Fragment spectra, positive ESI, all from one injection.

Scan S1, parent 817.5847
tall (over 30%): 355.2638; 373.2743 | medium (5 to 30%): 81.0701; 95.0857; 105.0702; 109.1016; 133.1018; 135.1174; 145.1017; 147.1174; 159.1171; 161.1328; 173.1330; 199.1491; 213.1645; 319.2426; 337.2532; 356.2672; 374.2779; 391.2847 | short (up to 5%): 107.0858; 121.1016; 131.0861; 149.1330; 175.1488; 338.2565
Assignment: Composition C48H81O10+; not identified further. Estimated probability 1.00. Retention 245 s.
Possible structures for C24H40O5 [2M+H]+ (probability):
  Muricholic acid, CC(CCC(=O)O)C1CCC2C3C(O)C(O)C4CC(O)CCC4(C)C3CCC12C, p=0.30
  other, p=0.70
Peak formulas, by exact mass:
  81.0701 C6H9+
  95.0857 C7H11+
  105.0702 C8H9+
  107.0858 C8H11+
  109.1016 C8H13+
  121.1016 C9H13+
  131.0861 C10H11+
  133.1018 C10H13+
  135.1174 C10H15+
  145.1017 C11H13+
  147.1174 C11H15+
  149.1330 C11H17+
  159.1171 C12H15+
  161.1328 C12H17+
  173.1330 C13H17+
  175.1488 C13H19+
  199.1491 C15H19+
  213.1645 C16H21+
  319.2426 C24H31+
  337.2532 C24H33O+
  355.2638 C24H35O2+
  373.2743 C24H37O3+
  391.2847 C24H39O4+

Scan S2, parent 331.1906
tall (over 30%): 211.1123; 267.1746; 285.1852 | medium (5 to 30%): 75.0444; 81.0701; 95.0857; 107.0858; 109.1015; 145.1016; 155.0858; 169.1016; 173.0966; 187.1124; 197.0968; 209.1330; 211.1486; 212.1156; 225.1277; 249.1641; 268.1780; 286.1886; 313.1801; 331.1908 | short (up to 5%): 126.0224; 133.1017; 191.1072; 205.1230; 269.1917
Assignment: Composition C20H27O4+; not identified further. Likely class: Prenol lipids. Estimated probability 1.00. Retention 206 s.
Peak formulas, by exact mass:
  75.0444 C3H7O2+
  81.0701 C6H9+
  95.0857 C7H11+
  107.0858 C8H11+
  109.1015 C8H13+
  133.1017 C10H13+
  145.1016 C11H13+
  155.0858 C12H11+
  169.1016 C13H13+
  173.0966 C12H13O+
  187.1124 C13H15O+
  191.1072 C12H15O2+
  197.0968 C14H13O+
  205.1230 C13H17O2+
  209.1330 C16H17+
  211.1123 C15H15O+
  211.1486 C16H19+
  225.1277 C16H17O+
  249.1641 C19H21+
  267.1746 C19H23O+
  269.1917 C19H25O+
  285.1852 C19H25O2+
  313.1801 C20H25O3+
  331.1908 precursor

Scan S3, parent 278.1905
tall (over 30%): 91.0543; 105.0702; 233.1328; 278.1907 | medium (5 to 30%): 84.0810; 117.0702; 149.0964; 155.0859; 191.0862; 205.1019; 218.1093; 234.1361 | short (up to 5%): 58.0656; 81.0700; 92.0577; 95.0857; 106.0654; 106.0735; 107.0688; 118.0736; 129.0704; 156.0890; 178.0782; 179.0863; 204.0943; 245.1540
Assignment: Composition C20H24N+; not identified further. Estimated probability 1.00. Retention 258 s.
Peak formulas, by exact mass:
  58.0656 C3H8N+
  81.0700 C6H9+
  84.0810 C5H10N+
  91.0543 C7H7+
  95.0857 C7H11+
  105.0702 C8H9+
  106.0654 C7H8N+
  117.0702 C9H9+
  129.0704 C10H9+
  155.0859 C12H11+
  179.0863 C14H11+
  191.0862 C15H11+
  205.1019 C16H13+
  218.1093 C17H14+•
  233.1328 C18H17+
  278.1907 precursor

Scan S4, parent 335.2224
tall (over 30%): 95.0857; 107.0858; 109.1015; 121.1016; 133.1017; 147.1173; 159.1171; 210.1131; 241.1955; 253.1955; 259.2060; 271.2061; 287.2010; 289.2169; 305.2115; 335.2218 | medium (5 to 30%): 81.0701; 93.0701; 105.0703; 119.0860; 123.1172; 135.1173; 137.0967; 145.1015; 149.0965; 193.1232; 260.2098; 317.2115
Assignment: C20H31O4+; most likely C20H30O4 as [M+H]+. No structure assigned. Estimated probability 0.80. Retention 201 s.
Peak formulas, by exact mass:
  81.0701 C6H9+
  93.0701 C7H9+
  95.0857 C7H11+
  105.0703 C8H9+
  107.0858 C8H11+
  109.1015 C8H13+
  119.0860 C9H11+
  121.1016 C9H13+
  123.1172 C9H15+
  133.1017 C10H13+
  135.1173 C10H15+
  137.0967 C9H13O+
  145.1015 C11H13+
  147.1173 C11H15+
  149.0965 C10H13O+
  159.1171 C12H15+
  193.1232 C12H17O2+
  241.1955 C18H25+
  253.1955 C19H25+
  259.2060 C18H27O+
  271.2061 C19H27O+
  287.2010 C19H27O2+
  289.2169 C19H29O2+
  305.2115 C19H29O3+
  317.2115 C20H29O3+
  335.2218 precursor

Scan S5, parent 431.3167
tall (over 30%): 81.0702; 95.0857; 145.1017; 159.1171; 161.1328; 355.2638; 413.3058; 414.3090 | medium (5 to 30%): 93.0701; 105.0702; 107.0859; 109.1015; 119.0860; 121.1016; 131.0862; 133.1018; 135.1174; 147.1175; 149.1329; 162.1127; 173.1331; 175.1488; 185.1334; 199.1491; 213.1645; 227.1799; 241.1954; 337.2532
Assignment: Composition C27H43O4+; not identified further. Likely class: Steroids and steroid derivatives. Estimated probability 1.00. Retention 226 s.
Peak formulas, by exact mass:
  81.0702 C6H9+
  93.0701 C7H9+
  95.0857 C7H11+
  105.0702 C8H9+
  107.0859 C8H11+
  109.1015 C8H13+
  119.0860 C9H11+
  121.1016 C9H13+
  131.0862 C10H11+
  133.1018 C10H13+
  135.1174 C10H15+
  145.1017 C11H13+
  147.1175 C11H15+
  149.1329 C11H17+
  159.1171 C12H15+
  161.1328 C12H17+
  173.1331 C13H17+
  175.1488 C13H19+
  185.1334 C14H17+
  199.1491 C15H19+
  213.1645 C16H21+
  227.1799 C17H23+
  241.1954 C18H25+
  337.2532 C24H33O+
  355.2638 C24H35O2+
  413.3058 C27H41O3+

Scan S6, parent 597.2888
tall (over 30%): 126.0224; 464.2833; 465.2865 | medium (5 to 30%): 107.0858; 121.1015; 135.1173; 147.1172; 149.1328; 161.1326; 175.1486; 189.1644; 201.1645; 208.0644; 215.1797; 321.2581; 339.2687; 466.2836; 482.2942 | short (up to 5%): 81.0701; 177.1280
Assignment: [M+NH4]+ of C26H45NO9S2: Taurochenodeoxycholic acid 3-sulfate, CC(CCC(=O)NCCS(=O)(=O)O)C1CCC2C3C(O)CC4CC(OS(=O)(=O)O)CCC4(C)C3CCC12C, or an isomer much like it. Estimated probability 0.91. Retention 260 s.
Possible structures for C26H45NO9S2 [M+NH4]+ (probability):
  Taurochenodeoxycholic acid 3-sulfate, CC(CCC(=O)NCCS(=O)(=O)O)C1CCC2C3C(O)CC4CC(OS(=O)(=O)O)CCC4(C)C3CCC12C, p=0.38
  Taurochenodeoxycholic acid 7-sulfate, CC(CCC(=O)NCCS(=O)(=O)O)C1CCC2C3C(OS(=O)(=O)O)CC4CC(O)CCC4(C)C3CCC12C, p=0.12
  taurodeoxycholic acid 3-sulfate, CC(CCC(=O)NCCS(=O)(=O)O)C1CCC2C3CCC4CC(OS(=O)(=O)O)CCC4(C)C3CC(O)C12C, p=0.09
  other, p=0.41
Peak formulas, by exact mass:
  81.0701 C6H9+
  107.0858 C8H11+
  121.1015 C9H13+
  126.0224 C2H8NO3S+
  135.1173 C10H15+
  147.1172 C11H15+
  149.1328 C11H17+
  161.1326 C12H17+
  175.1486 C13H19+
  177.1280 C12H17O+
  189.1644 C14H21+
  201.1645 C15H21+
  208.0644 C7H14NO4S+
  215.1797 C16H23+
  339.2687 C24H35O+
  466.2836 C22H44NO7S+

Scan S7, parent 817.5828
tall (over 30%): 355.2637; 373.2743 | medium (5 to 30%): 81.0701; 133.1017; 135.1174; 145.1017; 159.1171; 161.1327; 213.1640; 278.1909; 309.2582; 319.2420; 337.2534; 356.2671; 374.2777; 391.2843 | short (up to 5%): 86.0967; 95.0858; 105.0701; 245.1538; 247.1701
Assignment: Composition C48H81O10+; not identified further. Likely class: Steroids and steroid derivatives. Estimated probability 1.00. Retention 223 s.
Possible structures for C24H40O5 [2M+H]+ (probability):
  Muricholic acid, CC(CCC(=O)O)C1CCC2C3C(O)C(O)C4CC(O)CCC4(C)C3CCC12C, p=0.30
  other, p=0.70
Peak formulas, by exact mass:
  81.0701 C6H9+
  95.0858 C7H11+
  105.0701 C8H9+
  133.1017 C10H13+
  135.1174 C10H15+
  145.1017 C11H13+
  159.1171 C12H15+
  161.1327 C12H17+
  213.1640 C16H21+
  245.1538 C16H21O2+
  247.1701 C16H23O2+
  309.2582 C23H33+
  319.2420 C24H31+
  337.2534 C24H33O+
  355.2637 C24H35O2+
  373.2743 C24H37O3+
  391.2843 C24H39O4+

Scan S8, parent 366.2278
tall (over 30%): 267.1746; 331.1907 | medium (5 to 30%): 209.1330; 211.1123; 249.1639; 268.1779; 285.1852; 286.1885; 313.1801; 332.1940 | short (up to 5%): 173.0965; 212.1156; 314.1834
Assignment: C20H32NO5+; most likely C20H28O5 as [M+NH4]+. No structure assigned. Likely class: Prenol lipids. Estimated probability 0.95. Retention 203 s.
Peak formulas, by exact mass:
  173.0965 C12H13O+
  249.1639 C19H21+
  267.1746 C19H23O+
  285.1852 C19H25O2+
  313.1801 C20H25O3+
  331.1907 C20H27O4+

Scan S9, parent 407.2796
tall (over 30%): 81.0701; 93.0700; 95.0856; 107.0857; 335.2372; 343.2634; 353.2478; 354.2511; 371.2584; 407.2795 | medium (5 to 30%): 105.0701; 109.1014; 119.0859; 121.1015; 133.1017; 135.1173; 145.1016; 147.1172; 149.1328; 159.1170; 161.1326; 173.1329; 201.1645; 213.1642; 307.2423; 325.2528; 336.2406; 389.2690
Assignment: C24H39O5+; most likely C24H38O5 as [M+H]+. No structure assigned. Estimated probability 0.95. Retention 259 s.
Possible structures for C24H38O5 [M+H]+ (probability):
  CC(CCC(=O)O)C1CCC2C3C(=O)C(O)C4CC(O)CCC4(C)C3CCC12C, p=0.14
  3alpha,12beta-Dihydroxy-11-oxo-5beta-cholan-24-oic Acid, CC(CCC(=O)O)C1CCC2C3CCC4CC(O)CCC4(C)C3C(=O)C(O)C12C, p=0.06
  7-Ketodeoxycholic acid, CC(CCC(=O)O)C1CCC2C3C(=O)CC4CC(O)CCC4(C)C3CC(O)C12C, p=0.04
  CC(CCC(=O)O)C1CCC2C3CCC4CC(O)CCC4(C)C3CC(=O)OC12C, p=0.04
  other, p=0.72
Peak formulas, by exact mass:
  81.0701 C6H9+
  93.0700 C7H9+
  95.0856 C7H11+
  105.0701 C8H9+
  107.0857 C8H11+
  109.1014 C8H13+
  119.0859 C9H11+
  121.1015 C9H13+
  133.1017 C10H13+
  135.1173 C10H15+
  145.1016 C11H13+
  147.1172 C11H15+
  149.1328 C11H17+
  159.1170 C12H15+
  161.1326 C12H17+
  173.1329 C13H17+
  201.1645 C15H21+
  213.1642 C16H21+
  307.2423 C23H31+
  325.2528 C23H33O+
  335.2372 C24H31O+
  343.2634 C23H35O2+
  353.2478 C24H33O2+
  371.2584 C24H35O3+
  389.2690 C24H37O4+
  407.2795 precursor

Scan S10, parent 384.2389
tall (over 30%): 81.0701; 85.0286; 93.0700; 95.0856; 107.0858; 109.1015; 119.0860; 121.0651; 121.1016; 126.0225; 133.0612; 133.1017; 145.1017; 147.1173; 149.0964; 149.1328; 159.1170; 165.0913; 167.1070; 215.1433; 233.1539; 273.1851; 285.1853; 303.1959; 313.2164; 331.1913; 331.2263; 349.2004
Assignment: Level 3: CAR 13:3;O2 | C20H33NO6 | [M+H]+. Retention 210 s.
Peak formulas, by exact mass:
  81.0701 C6H9+
  85.0286 C4H5O2+
  93.0700 C7H9+
  95.0856 C7H11+
  107.0858 C8H11+
  109.1015 C8H13+
  119.0860 C9H11+
  121.0651 C8H9O+
  121.1016 C9H13+
  133.1017 C10H13+
  145.1017 C11H13+
  147.1173 C11H15+
  149.0964 C10H13O+
  149.1328 C11H17+
  159.1170 C12H15+
  165.0913 C10H13O2+
  167.1070 C10H15O2+
  233.1539 C15H21O2+
  273.1851 C18H25O2+
  285.1853 C19H25O2+
  303.1959 C19H27O3+
  331.1913 C20H27O4+
  349.2004 C20H29O5+

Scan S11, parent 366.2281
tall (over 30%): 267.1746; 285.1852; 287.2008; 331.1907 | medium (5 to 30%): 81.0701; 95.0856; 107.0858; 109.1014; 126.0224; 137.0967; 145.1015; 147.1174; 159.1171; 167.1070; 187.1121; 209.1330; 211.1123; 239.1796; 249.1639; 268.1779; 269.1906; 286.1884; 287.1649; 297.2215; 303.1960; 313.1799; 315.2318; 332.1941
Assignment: C20H32NO5+; most likely C20H28O5 as [M+NH4]+. No structure assigned. Estimated probability 0.91. Retention 213 s.
Peak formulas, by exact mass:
  81.0701 C6H9+
  95.0856 C7H11+
  107.0858 C8H11+
  109.1014 C8H13+
  137.0967 C9H13O+
  145.1015 C11H13+
  147.1174 C11H15+
  159.1171 C12H15+
  167.1070 C10H15O2+
  187.1121 C13H15O+
  239.1796 C18H23+
  249.1639 C19H21+
  267.1746 C19H23O+
  269.1906 C19H25O+
  285.1852 C19H25O2+
  287.1649 C18H23O3+
  287.2008 C19H27O2+
  303.1960 C19H27O3+
  313.1799 C20H25O3+
  331.1907 C20H27O4+

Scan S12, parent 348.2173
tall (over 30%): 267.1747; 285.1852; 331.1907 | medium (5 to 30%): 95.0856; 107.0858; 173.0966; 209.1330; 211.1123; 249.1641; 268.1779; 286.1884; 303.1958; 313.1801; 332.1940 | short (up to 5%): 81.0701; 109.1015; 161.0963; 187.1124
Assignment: C20H30NO4+; most likely C20H26O4 as [M+NH4]+. No structure assigned. Estimated probability 0.96. Retention 205 s.
Possible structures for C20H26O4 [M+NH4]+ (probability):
  15-Hydroxy-7-oxodehydroabietic acid, CC(C)(O)c1ccc2c(c1)C(=O)CC1C(C)(C(=O)O)CCCC21C, p=0.12
  C=C1C(=O)C23CCC4C(C)(C(=O)O)CCCC4(C)C2=CCC1(O)C3, p=0.05
  C=C1C(=O)C23CCC4C5(C)CCCC4(OC5=O)C2(C)CCC1(O)C3, p=0.04
  other, p=0.79
Peak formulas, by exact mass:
  81.0701 C6H9+
  95.0856 C7H11+
  107.0858 C8H11+
  109.1015 C8H13+
  161.0963 C11H13O+
  173.0966 C12H13O+
  187.1124 C13H15O+
  249.1641 C19H21+
  267.1747 C19H23O+
  285.1852 C19H25O2+
  303.1958 C19H27O3+
  313.1801 C20H25O3+
  331.1907 C20H27O4+

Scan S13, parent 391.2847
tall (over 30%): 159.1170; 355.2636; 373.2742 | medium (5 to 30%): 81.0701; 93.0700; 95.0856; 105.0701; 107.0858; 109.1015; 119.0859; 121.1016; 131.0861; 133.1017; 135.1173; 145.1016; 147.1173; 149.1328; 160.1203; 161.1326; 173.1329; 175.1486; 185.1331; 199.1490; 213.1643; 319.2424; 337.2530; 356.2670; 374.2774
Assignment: Composition C24H39O4+; not identified further. Likely class: Steroids and steroid derivatives. Estimated probability 1.00. Retention 237 s.
Peak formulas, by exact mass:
  81.0701 C6H9+
  93.0700 C7H9+
  95.0856 C7H11+
  105.0701 C8H9+
  107.0858 C8H11+
  109.1015 C8H13+
  119.0859 C9H11+
  121.1016 C9H13+
  131.0861 C10H11+
  133.1017 C10H13+
  135.1173 C10H15+
  145.1016 C11H13+
  147.1173 C11H15+
  149.1328 C11H17+
  159.1170 C12H15+
  161.1326 C12H17+
  173.1329 C13H17+
  175.1486 C13H19+
  185.1331 C14H17+
  199.1490 C15H19+
  213.1643 C16H21+
  319.2424 C24H31+
  337.2530 C24H33O+
  355.2636 C24H35O2+
  373.2742 C24H37O3+

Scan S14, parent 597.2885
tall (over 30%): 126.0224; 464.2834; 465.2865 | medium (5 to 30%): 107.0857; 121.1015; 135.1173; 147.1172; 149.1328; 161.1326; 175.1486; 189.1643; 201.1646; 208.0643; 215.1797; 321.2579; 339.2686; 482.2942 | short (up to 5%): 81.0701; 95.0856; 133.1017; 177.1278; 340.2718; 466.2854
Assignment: [M+NH4]+ of C26H45NO9S2: Taurochenodeoxycholic acid 3-sulfate, CC(CCC(=O)NCCS(=O)(=O)O)C1CCC2C3C(O)CC4CC(OS(=O)(=O)O)CCC4(C)C3CCC12C, or an isomer much like it. Likely class: Steroids and steroid derivatives. Estimated probability 0.91. Retention 206 s.
Possible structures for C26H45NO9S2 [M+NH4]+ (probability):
  Taurochenodeoxycholic acid 3-sulfate, CC(CCC(=O)NCCS(=O)(=O)O)C1CCC2C3C(O)CC4CC(OS(=O)(=O)O)CCC4(C)C3CCC12C, p=0.38
  Taurochenodeoxycholic acid 7-sulfate, CC(CCC(=O)NCCS(=O)(=O)O)C1CCC2C3C(OS(=O)(=O)O)CC4CC(O)CCC4(C)C3CCC12C, p=0.12
  taurodeoxycholic acid 3-sulfate, CC(CCC(=O)NCCS(=O)(=O)O)C1CCC2C3CCC4CC(OS(=O)(=O)O)CCC4(C)C3CC(O)C12C, p=0.09
  other, p=0.41
Peak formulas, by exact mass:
  81.0701 C6H9+
  95.0856 C7H11+
  107.0857 C8H11+
  121.1015 C9H13+
  126.0224 C2H8NO3S+
  133.1017 C10H13+
  135.1173 C10H15+
  147.1172 C11H15+
  149.1328 C11H17+
  161.1326 C12H17+
  175.1486 C13H19+
  177.1278 C12H17O+
  189.1643 C14H21+
  201.1646 C15H21+
  208.0643 C7H14NO4S+
  215.1797 C16H23+
  339.2686 C24H35O+

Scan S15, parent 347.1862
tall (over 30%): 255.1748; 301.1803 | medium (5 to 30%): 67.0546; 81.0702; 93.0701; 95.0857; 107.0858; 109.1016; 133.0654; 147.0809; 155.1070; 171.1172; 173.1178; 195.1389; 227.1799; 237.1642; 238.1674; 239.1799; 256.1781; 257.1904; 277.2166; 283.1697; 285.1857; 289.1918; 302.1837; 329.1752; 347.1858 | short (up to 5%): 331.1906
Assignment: Composition C20H27O5+; not identified further. Estimated probability 1.00. Retention 225 s.
Peak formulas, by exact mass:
  67.0546 C5H7+
  81.0702 C6H9+
  93.0701 C7H9+
  95.0857 C7H11+
  107.0858 C8H11+
  109.1016 C8H13+
  133.0654 C9H9O+
  147.0809 C10H11O+
  155.1070 C9H15O2+
  171.1172 C13H15+
  173.1178 C9H17O3+
  195.1389 C12H19O2+
  227.1799 C17H23+
  237.1642 C18H21+
  239.1799 C18H23+
  255.1748 C18H23O+
  257.1904 C18H25O+
  283.1697 C19H23O2+
  285.1857 C19H25O2+
  301.1803 C19H25O3+
  329.1752 C20H25O4+
  347.1858 precursor

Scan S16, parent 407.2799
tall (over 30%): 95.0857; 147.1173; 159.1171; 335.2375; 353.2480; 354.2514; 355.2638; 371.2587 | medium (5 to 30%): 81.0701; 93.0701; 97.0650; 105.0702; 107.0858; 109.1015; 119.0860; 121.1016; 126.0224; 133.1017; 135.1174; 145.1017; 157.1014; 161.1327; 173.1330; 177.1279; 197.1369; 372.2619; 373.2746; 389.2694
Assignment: [M+H]+ of C24H38O5; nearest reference CC(CCC(=O)O)C1CCC2C3C(=O)C(O)C4CC(O)CCC4(C)C3CCC12C, or a close isomer. Retention 248 s.
Peak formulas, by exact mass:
  81.0701 C6H9+
  93.0701 C7H9+
  95.0857 C7H11+
  105.0702 C8H9+
  107.0858 C8H11+
  109.1015 C8H13+
  119.0860 C9H11+
  121.1016 C9H13+
  133.1017 C10H13+
  135.1174 C10H15+
  145.1017 C11H13+
  147.1173 C11H15+
  157.1014 C12H13+
  159.1171 C12H15+
  161.1327 C12H17+
  173.1330 C13H17+
  177.1279 C12H17O+
  335.2375 C24H31O+
  353.2480 C24H33O2+
  371.2587 C24H35O3+
  389.2694 C24H37O4+

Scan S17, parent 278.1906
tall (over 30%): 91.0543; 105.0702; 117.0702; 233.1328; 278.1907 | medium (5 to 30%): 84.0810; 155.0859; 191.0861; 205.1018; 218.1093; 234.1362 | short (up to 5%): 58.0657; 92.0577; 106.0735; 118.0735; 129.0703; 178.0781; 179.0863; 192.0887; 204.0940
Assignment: Amitriptyline, C20H23N, [M+H]+, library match (level 2). SMILES CN(C)CCC=C1c2ccccc2CCc2ccccc21. Retention 236 s.
Peak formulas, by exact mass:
  58.0657 C3H8N+ dimethyliminium
  84.0810 C5H10N+
  91.0543 C7H7+ benzyl/tropylium
  105.0702 C8H9+
  117.0702 C9H9+
  129.0703 C10H9+
  155.0859 C12H11+
  179.0863 C14H11+
  191.0861 C15H11+
  205.1018 C16H13+ (*C=C1c2ccccc2CCc2ccccc21)
  218.1093 C17H14+•
  233.1328 C18H17+
  278.1907 precursor

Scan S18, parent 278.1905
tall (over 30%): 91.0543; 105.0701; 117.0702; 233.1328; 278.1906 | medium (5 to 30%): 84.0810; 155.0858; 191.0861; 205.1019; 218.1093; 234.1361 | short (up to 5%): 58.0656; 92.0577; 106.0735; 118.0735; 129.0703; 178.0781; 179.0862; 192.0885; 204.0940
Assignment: Level 2: Amitriptyline | C20H23N | [M+H]+ | CN(C)CCC=C1c2ccccc2CCc2ccccc21. Compound class: Benzenoids / Dibenzocycloheptenes. Retention 224 s.
Peak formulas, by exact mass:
  58.0656 C3H8N+ dimethyliminium
  84.0810 C5H10N+
  91.0543 C7H7+ benzyl/tropylium
  105.0701 C8H9+
  117.0702 C9H9+
  129.0703 C10H9+
  155.0858 C12H11+
  179.0862 C14H11+
  191.0861 C15H11+
  205.1019 C16H13+ (*C=C1c2ccccc2CCc2ccccc21)
  218.1093 C17H14+•
  233.1328 C18H17+
  278.1906 precursor

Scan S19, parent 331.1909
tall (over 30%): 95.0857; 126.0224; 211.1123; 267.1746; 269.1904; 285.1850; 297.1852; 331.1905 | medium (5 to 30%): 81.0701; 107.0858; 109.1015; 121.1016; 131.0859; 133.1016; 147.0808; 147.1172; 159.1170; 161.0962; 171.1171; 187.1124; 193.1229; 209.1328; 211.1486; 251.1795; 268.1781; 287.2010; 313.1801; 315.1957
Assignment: Composition C20H27O4+; not identified further. Estimated probability 1.00. Retention 216 s.
Peak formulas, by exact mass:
  81.0701 C6H9+
  95.0857 C7H11+
  107.0858 C8H11+
  109.1015 C8H13+
  121.1016 C9H13+
  131.0859 C10H11+
  133.1016 C10H13+
  147.0808 C10H11O+
  147.1172 C11H15+
  159.1170 C12H15+
  161.0962 C11H13O+
  171.1171 C13H15+
  187.1124 C13H15O+
  193.1229 C12H17O2+
  209.1328 C16H17+
  211.1123 C15H15O+
  211.1486 C16H19+
  251.1795 C19H23+
  267.1746 C19H23O+
  269.1904 C19H25O+
  285.1850 C19H25O2+
  287.2010 C19H27O2+
  313.1801 C20H25O3+
  331.1905 precursor

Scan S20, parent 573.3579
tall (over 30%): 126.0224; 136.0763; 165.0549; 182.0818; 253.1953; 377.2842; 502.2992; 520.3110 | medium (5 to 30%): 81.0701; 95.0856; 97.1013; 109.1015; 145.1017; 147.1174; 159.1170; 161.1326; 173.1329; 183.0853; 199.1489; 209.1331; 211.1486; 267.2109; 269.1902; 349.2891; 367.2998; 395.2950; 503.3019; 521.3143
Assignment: C29H53N2O7S+; most likely C29H49NO7S as [M+NH4]+. No structure assigned. Likely class: Steroids and steroid derivatives. Estimated probability 0.97. Retention 221 s.
Peak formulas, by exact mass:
  81.0701 C6H9+
  95.0856 C7H11+
  97.1013 C7H13+
  109.1015 C8H13+
  126.0224 C2H8NO3S+
  136.0763 C8H10NO+
  145.1017 C11H13+
  147.1174 C11H15+
  159.1170 C12H15+
  161.1326 C12H17+
  165.0549 C9H9O3+
  173.1329 C13H17+
  182.0818 C9H12NO3+
  199.1489 C15H19+
  211.1486 C16H19+
  253.1953 C19H25+
  267.2109 C20H27+
  269.1902 C19H25O+
  367.2998 C26H39O+
  502.2992 C29H44NO4S+
  520.3110 C29H46NO5S+

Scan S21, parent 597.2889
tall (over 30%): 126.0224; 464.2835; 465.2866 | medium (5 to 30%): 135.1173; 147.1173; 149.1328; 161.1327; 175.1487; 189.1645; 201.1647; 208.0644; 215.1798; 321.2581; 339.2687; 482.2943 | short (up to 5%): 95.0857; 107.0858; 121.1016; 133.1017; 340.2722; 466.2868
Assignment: [M+NH4]+ of C26H45NO9S2: Taurochenodeoxycholic acid 3-sulfate, CC(CCC(=O)NCCS(=O)(=O)O)C1CCC2C3C(O)CC4CC(OS(=O)(=O)O)CCC4(C)C3CCC12C, or an isomer much like it. Likely class: Steroids and steroid derivatives. Estimated probability 0.91. Retention 228 s.
Possible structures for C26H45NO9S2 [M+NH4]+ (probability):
  Taurochenodeoxycholic acid 3-sulfate, CC(CCC(=O)NCCS(=O)(=O)O)C1CCC2C3C(O)CC4CC(OS(=O)(=O)O)CCC4(C)C3CCC12C, p=0.38
  Taurochenodeoxycholic acid 7-sulfate, CC(CCC(=O)NCCS(=O)(=O)O)C1CCC2C3C(OS(=O)(=O)O)CC4CC(O)CCC4(C)C3CCC12C, p=0.12
  taurodeoxycholic acid 3-sulfate, CC(CCC(=O)NCCS(=O)(=O)O)C1CCC2C3CCC4CC(OS(=O)(=O)O)CCC4(C)C3CC(O)C12C, p=0.09
  other, p=0.41
Peak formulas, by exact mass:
  95.0857 C7H11+
  107.0858 C8H11+
  121.1016 C9H13+
  126.0224 C2H8NO3S+
  133.1017 C10H13+
  135.1173 C10H15+
  147.1173 C11H15+
  149.1328 C11H17+
  161.1327 C12H17+
  175.1487 C13H19+
  189.1645 C14H21+
  201.1647 C15H21+
  208.0644 C7H14NO4S+
  215.1798 C16H23+
  339.2687 C24H35O+

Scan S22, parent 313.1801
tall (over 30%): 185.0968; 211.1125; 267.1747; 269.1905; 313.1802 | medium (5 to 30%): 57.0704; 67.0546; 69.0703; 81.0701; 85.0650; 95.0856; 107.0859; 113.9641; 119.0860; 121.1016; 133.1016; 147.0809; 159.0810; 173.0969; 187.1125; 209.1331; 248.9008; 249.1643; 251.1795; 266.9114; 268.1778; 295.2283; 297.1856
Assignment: Composition C20H25O3+; not identified further. Estimated probability 0.98. Retention 256 s.
Peak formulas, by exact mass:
  57.0704 C4H9+
  67.0546 C5H7+
  69.0703 C5H9+
  81.0701 C6H9+
  85.0650 C5H9O+
  95.0856 C7H11+
  107.0859 C8H11+
  119.0860 C9H11+
  121.1016 C9H13+
  133.1016 C10H13+
  147.0809 C10H11O+
  159.0810 C11H11O+
  173.0969 C12H13O+
  185.0968 C13H13O+
  187.1125 C13H15O+
  209.1331 C16H17+
  211.1125 C15H15O+
  249.1643 C19H21+
  251.1795 C19H23+
  267.1747 C19H23O+
  269.1905 C19H25O+
  313.1802 precursor

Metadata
Source: Mus musculus
Acquired on: Q Exactive
Material: feces
Dataset: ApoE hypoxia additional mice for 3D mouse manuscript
